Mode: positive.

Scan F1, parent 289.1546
97.0641:15[C6H9O+] 108.0438:9[C6H6NO+] 122.0593:29[C7H8NO+] 138.0907:51[C8H12NO+] 140.1063:27[C8H14NO+] 150.0543:90[C8H8NO2+] 152.0699:13[C8H10NO2+] 164.0698:39[C9H10NO2+] 229.0423:5 230.1169:16[C14H16NO2+ loss of C2H5NO] 244.1324:15[C15H18NO2+ loss of CH3NO] 272.1270:40[C16H18NO3+ loss of NH3] 279.0226:5 289.1541:100[C16H21N2O3+ (precursor)]
Best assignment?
Composition C16H21N2O3+; not identified further. It comes off at 353 s.

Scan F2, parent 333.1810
115.0747:5[C6H11O2+] 144.1021:3[C7H14NO2+] 148.0747:8[C9H10NO+] 180.1013:32[C10H14NO2+] 208.0961:18[C11H14NO3+] 251.1810:4 273.1592:5[C16H21N2O2+ loss of C2H4O2] 283.1440:4 301.1529:9[C17H21N2O3+ loss of CH4O] 315.1713:3 315.2351:19 333.1808:100[C18H25N2O4+ (precursor)]
Best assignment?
Composition C18H25N2O4+; not identified further. It comes off at 367 s.

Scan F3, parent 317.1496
243.1129:4 243.1487:3 253.1624:3 257.1279:100[C15H17N2O2+ loss of C2H4O2] 285.1227:50[C16H17N2O3+ loss of CH4O] 317.1505:20[C17H21N2O4+ (precursor)]
Annotation?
Ion C17H21N2O4+, likely [M+H]+ of C17H20N2O4; structure open. It comes off at 370 s.
Structure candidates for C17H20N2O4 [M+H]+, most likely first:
- C=CC1=C(C)C(=CC2=C(C)C(CCC(=O)OC)C(=O)N2)NC1=O (in silico) (14%)
- CCC1=C(C=C2NC(=O)C(C=CC(=O)OC)=C2C)NC(=O)C1C (in silico) (4%)
- not listed (82%)

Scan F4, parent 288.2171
85.0279:5[C4H5O2+] 102.0543:3[C4H8NO2+] 116.0700:8[C5H10NO2+] 130.0857:5[C6H12NO2+] 176.0912:6[C7H14NO4+] 214.1794:45[C12H24NO2+ loss of C3H6O2] 228.1950:32[C13H26NO2+ loss of C2H4O2] 229.1424:5[C12H21O4+ loss of C3H9N] 279.0215:2 288.2168:100[C15H30NO4+ (precursor)]
Best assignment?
Composition C15H30NO4+; not identified further. Class: Carboxylic acids and derivatives. It comes off at 382 s.

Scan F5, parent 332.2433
70.0648:4[C4H8N+] 88.0751:100[C4H10NO+] 106.0856:46[C4H12NO2+] 271.1893:74[C15H27O4+ loss of C2H7NO] 300.2167:9 314.2321:24[C17H32NO4+ loss of H2O] 332.2435:46[C17H34NO5+ (precursor)]
Annotation?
Ion C17H34NO5+, likely [M+H]+ of C17H33NO5; structure open. It comes off at 407 s.
Structure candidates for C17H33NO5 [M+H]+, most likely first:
- O=C(O)CCCCCCCCCCCC(=O)OCCNCCO (in silico) (21%)
- not listed (79%)

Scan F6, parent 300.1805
97.1006:4[C7H13+] 99.0434:100[C5H7O2+] 100.0467:9 116.0700:9[C5H10NO2+] 125.0954:5[C8H13O+] 144.0648:24[C6H10NO3+] 158.0805:6[C7H12NO3+] 176.0910:36[C7H14NO4+] 177.0945:5 240.1585:4[C13H22NO3+ loss of C2H4O2] 241.1425:16[C13H21O4+ loss of C2H5NO] 242.1460:4 300.1797:16[C15H26NO5+ (precursor)]
Annotation?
Composition C15H26NO5+; not identified further. It comes off at 439 s.

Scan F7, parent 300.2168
99.0434:100[C5H7O2+] 144.0648:6[C6H10NO3+] 176.0909:7[C7H14NO4+] 241.1424:20[C13H21O4+ loss of C3H9N] 300.2168:66[C16H30NO4+ (precursor)]
Annotation?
Composition C16H30NO4+; not identified further. Class: Fatty Acyls. It comes off at 440 s.
Structure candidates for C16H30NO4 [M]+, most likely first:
- [4-carboxy-3-[(E)-oct-2-enoyl]oxybutyl]-trimethylazanium, CCCCCC=CC(=O)OC(CC[N+](C)(C)C)CC(=O)O (24%)
- not listed (76%)

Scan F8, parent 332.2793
88.0751:67[C4H10NO+] 106.0856:100[C4H12NO2+] 115.0746:16[C6H11O2+] 146.0598:11 175.0586:14 191.1060:55 199.1891:13 201.0537:28 223.1325:27 253.2145:19[C16H29O2+ loss of C2H9NO2] 272.1098:44 300.1035:15 300.1587:20 314.2679:77[C18H36NO3+ loss of H2O]
What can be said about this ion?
Composition C18H38NO4+; not identified further. It comes off at 443 s.

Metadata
Source given for the study: environmental samples
Instrument: LTQ Orbitrap Elite
Material: seawater or river water
Latitude and longitude as deposited: 32.55 N, 117.08 W
Extract: PPL solid-phase extraction
Site: Tijuana River
Setting: river water (Tijuana River)
Method: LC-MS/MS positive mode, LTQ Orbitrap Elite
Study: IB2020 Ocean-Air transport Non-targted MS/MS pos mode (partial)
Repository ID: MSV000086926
